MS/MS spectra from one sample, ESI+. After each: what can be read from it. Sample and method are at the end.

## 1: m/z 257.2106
57.0701[18] <C4H9+>
69.0699[34] <C5H9+ loss of C10H20O3>
71.0854[19] <C5H11+ loss of C10H18O3>
81.0698[100] <C6H9+ loss of C9H20O3>
95.0854[55] <C7H11+ loss of C8H18O3>
99.0803[22] <C6H11O+ loss of C9H18O2>
105.0697[21] <C8H9+ loss of C7H20O3>
107.0854[28] <C8H11+ loss of C7H18O3>
109.1011[39] <C8H13+ loss of C7H16O3>
119.0854[22] <C9H11+ loss of C6H18O3>
121.1010[20] <C9H13+ loss of C6H16O3>
123.1165[43] <C9H15+ loss of C6H14O3>
127.0751[17] <C7H11O2+ loss of C8H18O>
147.1166[43]
193.1948[21] <C14H25+ loss of CH2O2 + H2O>
203.1792[64] <C15H23+ loss of 3 H2O>
221.1895[63] <C15H25O+ loss of 2 H2O>
239.2002[56] <C15H27O2+ loss of H2O>
Identity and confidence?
Ion C15H29O3+, likely [M+H]+ of C15H28O3; structure open. Estimated probability 0.84. Elutes at 319 s.

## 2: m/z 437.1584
57.0343[29] <C3H5O+>
91.0540[11] <C7H7+>
105.0698[9] <C8H9+>
107.0489[20] <C7H7O+>
107.0853[12] <C8H11+>
119.0489[7] <C8H7O+>
133.1009[15] <C10H13+>
134.1044[7]
135.0802[41] <C9H11O+>
161.0958[9] <C11H13O+>
163.0748[39] <C10H11O2+>
202.0620[15] <C12H10O3+•>
231.0644[7] <C13H11O4+>
274.0830[100] <C15H14O5+•>
275.0905[87] <C15H15O5+ loss of C10H10O2>
276.0936[9]
394.1982[9]
437.1560[32] <C25H25O7+ (precursor)>
Which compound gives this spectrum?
Ion formula probably C25H25O7+. Estimated probability 0.57. Elutes at 298 s.

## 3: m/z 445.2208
81.0697[29] <C6H9+>
109.0646[59] <C7H9O+>
119.0854[18] <C9H11+>
129.0696[45] <C10H9+>
137.0595[100] <C8H9O2+>
155.0705[15] <C8H11O3+>
157.0645[18] <C11H9O+>
157.1007[13] <C12H13+>
167.0849[12] <C13H11+>
173.0808[28] <C8H13O4+>
199.1477[48] <C15H19+>
209.1320[18] <C16H17+>
255.1375[17] <C17H19O2+ loss of C8H14O5>
363.1946[14] <C24H27O3+ loss of CH6O4>
381.2049[17] <C24H29O4+ loss of CH2O2 + H2O>
391.1902[13] <C25H27O4+ loss of 3 H2O>
409.2027[40]
427.2134[18]
Which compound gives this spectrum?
The ion is C25H33O7+. Estimated probability 0.99. Elutes at 375 s.

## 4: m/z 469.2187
82.0650[1]
97.0646[2] <C6H9O+>
161.0956[1] <C11H13O+>
173.1321[1] <C13H17+>
177.0155[1] <C7H6NaO4+>
178.1224[1]
269.1890[1] <C19H25O+>
315.1922[17] <C18H28NaO3+ loss of C7H6O4>
316.1953[2]
353.2467[1]
369.2020[2] <C21H30NaO4+ loss of C4H4O3>
397.1966[4] <C22H30NaO5+ loss of C3H4O2>
425.2292[1] <C24H34NaO5+ loss of CO2>
429.2986[5]
451.2085[2] <C25H32NaO6+ loss of H2O>
469.2183[100] <C25H34NaO7+ (precursor)>
Identity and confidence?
Ion C25H34NaO7+, likely [M+Na]+ of C25H34O7; structure open. Estimated probability 0.97. Elutes at 399 s.

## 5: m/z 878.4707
71.0855[48] <C5H11+>
81.0334[6] <C5H5O+>
97.0283[6] <C5H5O2+>
99.0803[100] <C6H11O+>
100.0835[4]
109.0282[14] <C6H5O2+>
127.0387[29] <C6H7O3+>
141.0907[15] <C8H13O2+>
225.1115[5] <C12H17O4+>
243.1223[10] <C12H19O5+>
285.1326[30] <C14H21O6+>
341.1949[9] <C18H29O6+>
Which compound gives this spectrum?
Ion C42H72NO18+, likely [M+NH4]+ of C42H68O18; structure open. Estimated probability 0.91. Elutes at 454 s.

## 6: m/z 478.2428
81.0698[51] <C6H9+>
95.0490[20] <C6H7O+>
99.0803[37] <C6H11O+>
109.0647[54] <C7H9O+>
137.0595[100] <C8H9O2+>
155.0852[39] <C12H11+>
193.0856[46] <C11H13O3+>
197.1321[30] <C15H17+>
215.1428[37] <C15H19O+>
225.1268[21] <C16H17O+>
243.1376[41] <C16H19O2+>
361.1784[33] <C24H25O3+ loss of CH11NO5>
379.1895[28] <C24H27O4+ loss of CH9NO4>
397.1997[56] <C24H29O5+ loss of CH7NO3>
407.1853[24] <C25H27O5+ loss of H9NO3>
425.1951[54] <C25H29O6+ loss of 2 H2O + NH3>
425.2676[24]
443.2050[38] <C25H31O7+ loss of H2O + NH3>
Annotation?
Ion C25H36NO8+, likely [M+NH4]+ of C25H32O8; structure open. Estimated probability 0.91. Elutes at 302 s.

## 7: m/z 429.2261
81.0697[28] <C6H9+>
109.0645[70] <C7H9O+>
117.0695[14] <C9H9+>
129.0695[18] <C10H9+>
137.0594[100] <C8H9O2+>
199.1477[18] <C15H19+>
201.1633[67] <C15H21+>
214.1069[42]
227.1425[33] <C16H19O+>
255.1373[24] <C17H19O2+ loss of C8H14O4>
269.1892[49] <C19H25O+ loss of C6H8O5>
319.2046[19] <C23H27O+ loss of C2H6O5>
337.2153[30] <C23H29O2+ loss of C2H4O4>
355.2257[21] <C23H31O3+ loss of C2H2O3>
365.2099[22] <C24H29O3+ loss of CH2O2 + H2O>
383.2205[30] <C24H31O4+ loss of CH2O2>
411.2154[19] <C25H31O5+ loss of H2O>
412.2832[33]
Best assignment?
The ion is C25H33O6+. Estimated probability 0.97. Elutes at 398 s.

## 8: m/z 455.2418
69.0698[11] <C5H9+>
81.0698[6] <C6H9+>
107.0854[6] <C8H11+>
121.1010[8] <C9H13+>
159.0801[8] <C11H11O+>
163.1113[8] <C11H15O+>
174.0672[6]
187.0751[14] <C12H11O2+>
203.1063[8] <C13H15O2+>
205.0856[7] <C12H13O3+>
215.0699[12] <C13H11O3+>
219.1009[17] <C13H15O3+>
233.0804[11] <C13H13O4+>
249.1113[11] <C14H17O4+>
259.0958[12] <C15H15O4+ loss of C12H20O2>
277.1064[100] <C15H17O5+ loss of C12H18O>
278.1097[9]
455.2439[94] <C27H35O6+ (precursor)>
What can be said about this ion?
The ion is C27H35O6+. Estimated probability 0.96. Elutes at 350 s.

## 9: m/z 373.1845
69.0699[17] <C5H9+>
71.0491[92] <C4H7O+>
71.0854[77] <C5H11+>
81.0334[18] <C5H5O+>
83.0854[14] <C6H11+>
95.0852[5] <C7H11+>
97.0284[5] <C5H5O2+>
97.1009[4] <C7H13+>
99.0439[6] <C5H7O2+>
99.0803[100] <C6H11O+>
103.0389[5] <C4H7O3+>
109.0282[44] <C6H5O2+>
127.0387[98] <C6H7O3+>
169.0491[7] <C8H9O4+>
196.0970[5]
257.1014[14] <C12H17O6+ loss of C6H12O2>
285.1333[4] <C14H21O6+ loss of C4H8O2>
355.2980[5]
What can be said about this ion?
Ion formula probably C18H29O8+. Estimated probability 0.59. Elutes at 493 s.

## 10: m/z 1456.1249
108.0806[4] <C7H10N+>
133.1008[4] <C10H13+>
259.2415[15] <C19H31+>
272.2580[11] <C16H34NO2+>
276.2678[100] <C19H34N+>
277.2733[9]
294.2776[6] <C19H36NO+>
368.3152[7] <C22H42NO3+>
530.4921[24]
532.5038[5]
548.5024[21]
710.5536[30]
711.5576[5]
What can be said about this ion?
The ion is C82H155N2O18+. Another ion of the same compound would help confirm this. Estimated probability 0.93. Elutes at 582 s.

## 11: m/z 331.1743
69.0334[15] <C4H5O+>
71.0490[100] <C4H7O+>
71.0854[76] <C5H11+>
81.0333[18] <C5H5O+>
85.0282[25] <C4H5O2+>
97.0282[20] <C5H5O2+>
99.0439[6] <C5H7O2+>
99.0802[92] <C6H11O+>
109.0282[22] <C6H5O2+>
109.1009[9] <C8H13+>
127.0387[49] <C6H7O3+>
155.0698[10] <C8H11O3+ loss of C8H16O4>
163.1476[10] <C12H19+ loss of C4H8O7>
188.0548[8]
215.0907[11] <C10H15O5+ loss of C6H12O2>
295.2045[7]
304.1902[6]
313.2153[9]
What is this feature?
The ion is C16H27O7+. Estimated probability 0.99. Elutes at 432 s.

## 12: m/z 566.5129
56.0497[12] <C3H6N+>
60.0445[13] <C2H6NO+>
69.0699[12] <C5H9+>
81.0697[9] <C6H9+>
83.0853[9] <C6H11+>
95.0853[11] <C7H11+>
96.0807[9] <C6H10N+>
105.0697[10] <C8H9+>
133.1010[10] <C10H13+>
147.1166[9] <C11H15+>
184.1693[90] <C11H22NO+>
259.2415[23] <C19H31+>
272.2579[16] <C16H34NO2+>
276.2680[100] <C19H34N+>
294.2786[9] <C19H36NO+>
368.3150[10] <C22H42NO3+ loss of C13H26O>
530.4913[11] <C35H64NO2+ loss of 2 H2O>
548.4965[9]
What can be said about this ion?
The ion is C35H68NO4+. Estimated probability 1.00. Elutes at 580 s.

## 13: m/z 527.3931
71.0491[33] <C4H7O+>
95.0854[33] <C7H11+>
107.0853[41] <C8H11+>
109.0283[31] <C6H5O2+>
109.1010[45] <C8H13+>
119.0852[29] <C9H11+>
121.1010[28] <C9H13+>
125.0959[92] <C8H13O+>
127.1115[100] <C8H15O+>
135.1166[39] <C10H15+>
147.1165[34] <C11H15+>
155.1063[51] <C9H15O2+>
159.1163[31] <C12H15+>
161.1320[26] <C12H17+>
181.1221[43] <C11H17O2+>
183.1376[32] <C11H19O2+>
455.3507[29] <C30H47O3+ loss of H8O4>
473.3620[29] <C30H49O4+ loss of 3 H2O>
What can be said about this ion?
Ion C30H55O7+, likely [M+H]+ of C30H54O7; structure open. Estimated probability 0.92. Elutes at 343 s.

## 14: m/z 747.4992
86.0962[86] <C5H12N+>
182.0808[4] <C9H12NO3+>
199.1801[67] <C11H23N2O+>
200.1835[4]
227.1749[100] <C12H23N2O2+>
228.1783[7]
267.2426[7] <C16H31N2O+>
295.1647[10] <C15H23N2O4+>
295.2370[12] <C17H31N2O2+>
340.2584[40] <C18H34N3O3+>
341.2618[4]
408.3212[4] <C23H42N3O3+>
425.3477[8] <C23H45N4O3+>
453.3426[15]
566.4262[8] <C30H56N5O5+ loss of C9H11NO3>
747.5002[10] <C39H67N6O8+ (precursor)>
What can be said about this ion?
Ion C39H67N6O8+, likely [M+H]+ of C39H66N6O8; structure open. Class: Polypeptides. Estimated probability 0.99. Elutes at 312 s.

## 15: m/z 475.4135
139.0751[26] <C8H11O2+>
151.0751[11] <C9H11O2+>
167.0700[100] <C9H11O3+>
168.0733[6]
177.0906[12] <C11H13O2+>
191.1064[10] <C12H15O2+>
457.4030[8] <C31H53O2+ loss of H2O>
475.4134[15] <C31H55O3+ (precursor)>
Best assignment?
Ion C31H55O3+, likely [M+H]+ of C31H54O3; structure open. Estimated probability 0.86. Elutes at 692 s.
Possible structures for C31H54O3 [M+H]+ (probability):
5-methoxy-2-methyl-3-tricosylcyclohexa-2,5-diene-1,4-dione, CCCCCCCCCCCCCCCCCCCCCCCC1=C(C)C(=O)C=C(OC)C1=O: 0.31
other: 0.69

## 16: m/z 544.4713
60.0445[26] <C2H6NO+>
67.0542[21] <C5H7+>
69.0698[20] <C5H9+>
81.0697[100] <C6H9+>
93.0697[18] <C7H9+>
95.0853[60] <C7H11+>
105.0697[25] <C8H9+>
109.1010[29] <C8H13+>
123.1165[20] <C9H15+>
131.0853[18] <C10H11+>
145.1009[29] <C11H13+>
159.1165[19] <C12H15+>
252.2316[81] <C16H30NO+>
257.2258[67] <C19H29+>
274.2524[34] <C19H32N+>
275.2354[31] <C19H31O+>
526.4608[55] <C35H60NO2+ loss of H2O>
544.4711[27] <C35H62NO3+ (precursor)>
What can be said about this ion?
The ion is C35H62NO3+. Estimated probability 0.97. Elutes at 590 s.

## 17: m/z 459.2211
71.0854[21] <C5H11+>
81.0333[8] <C5H5O+>
97.0282[6] <C5H5O2+>
97.0646[10] <C6H9O+>
99.0802[25] <C6H11O+>
109.0282[100] <C6H5O2+>
127.0387[48] <C6H7O3+>
139.0387[6] <C7H7O3+>
169.0491[22] <C8H9O4+>
Identity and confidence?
The ion is C22H35O10+. Estimated probability 0.98. Elutes at 467 s.

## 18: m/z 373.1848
69.0698[4] <C5H9+>
71.0854[19] <C5H11+>
81.0333[4] <C5H5O+>
81.0698[4] <C6H9+>
85.0646[98] <C5H9O+>
97.1009[7] <C7H13+>
99.0802[27] <C6H11O+>
113.0594[100] <C6H9O2+>
119.0853[10] <C9H11+>
127.0386[15] <C6H7O3+>
196.0966[4]
243.1221[7] <C12H19O5+ loss of C6H10O3>
351.1838[5]
What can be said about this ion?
The ion is C18H29O8+. Estimated probability 0.95. Elutes at 405 s.

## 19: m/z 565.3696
163.0723[4] <C8H12NaO2+>
177.0878[2] <C9H14NaO2+>
195.0987[1] <C9H16NaO3+>
201.0518[3]
203.0676[3] <C10H12NaO3+>
207.0987[1] <C10H16NaO3+>
239.1247[2] <C11H20NaO4+>
261.1064[2]
293.1329[4]
337.1588[3]
363.2500[1] <C20H36NaO4+>
441.1845[3]
503.2210[4]
535.2482[8]
546.3480[1]
547.3595[22] <C30H52NaO7+ loss of H2O>
548.3636[4]
565.3695[100] <C30H54NaO8+ (precursor)>
Annotation?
Ion C30H54NaO8+, likely [M+Na]+ of C30H54O8; structure open. Estimated probability 0.97. Elutes at 300 s.

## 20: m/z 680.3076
270.0649[11]
288.0522[9]
336.0758[11]
364.0706[13]
412.1557[39]
421.1413[15]
438.1428[27]
440.1881[14]
448.1273[12] <C26H21F2NO2P+>
465.1307[100]
466.1331[12]
483.2050[10]
609.2599[91] <C33H37F3N4O2P+ loss of C2H5N3>
610.2635[21]
637.2908[29]
638.2944[9]
662.2984[10]
680.3066[44] <C35H42F3N7O2P+ (precursor)>
What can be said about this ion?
C35H42F3N7O2P+ fits the precursor and fragments; [M+H]+ of C35H41F3N7O2P. Structure not assigned. Elutes at 501 s.

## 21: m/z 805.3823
71.0854[14] <C5H11+>
81.0334[6] <C5H5O+>
97.0282[5] <C5H5O2+>
99.0802[25] <C6H11O+>
109.0282[100] <C6H5O2+>
127.0387[24] <C6H7O3+>
139.0386[6] <C7H7O3+>
146.9814[7]
169.0491[18] <C8H9O4+>
Which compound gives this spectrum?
The ion is C38H61O18+. Estimated probability 0.97. Elutes at 536 s.

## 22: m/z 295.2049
67.0542[9] <C5H7+>
71.0854[7] <C5H11+>
81.0697[15] <C6H9+>
83.0854[7] <C6H11+>
95.0853[16] <C7H11+>
99.0803[7] <C6H11O+ loss of C15H16>
109.1009[11] <C8H13+ loss of C13H14O>
121.1009[8] <C9H13+ loss of C12H14O>
147.1165[7] <C11H15+ loss of C10H12O>
211.1475[9] <C16H19+ loss of C5H8O>
223.1477[22] <C17H19+ loss of C4H8O>
225.1273[7] <C16H17O+ loss of C5H10>
239.1426[16] <C17H19O+ loss of C4H8>
267.2096[9] <C20H27+ loss of CO>
277.1929[9]
277.2159[11]
279.2313[14]
295.2043[100] <C21H27O+ (precursor)>
What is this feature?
The ion is C21H27O+. Estimated probability 0.93. Elutes at 379 s.

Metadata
Source: Alternaria
Instrument: Q Exactive
Study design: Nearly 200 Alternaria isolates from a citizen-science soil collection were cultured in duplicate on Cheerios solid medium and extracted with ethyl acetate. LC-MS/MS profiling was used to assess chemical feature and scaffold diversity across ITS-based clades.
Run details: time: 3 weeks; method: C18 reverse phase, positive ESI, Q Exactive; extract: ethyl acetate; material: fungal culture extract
Data set: Chemical and Genetic Fungal Diversity
Tags: LCMS, ALTERNARIA
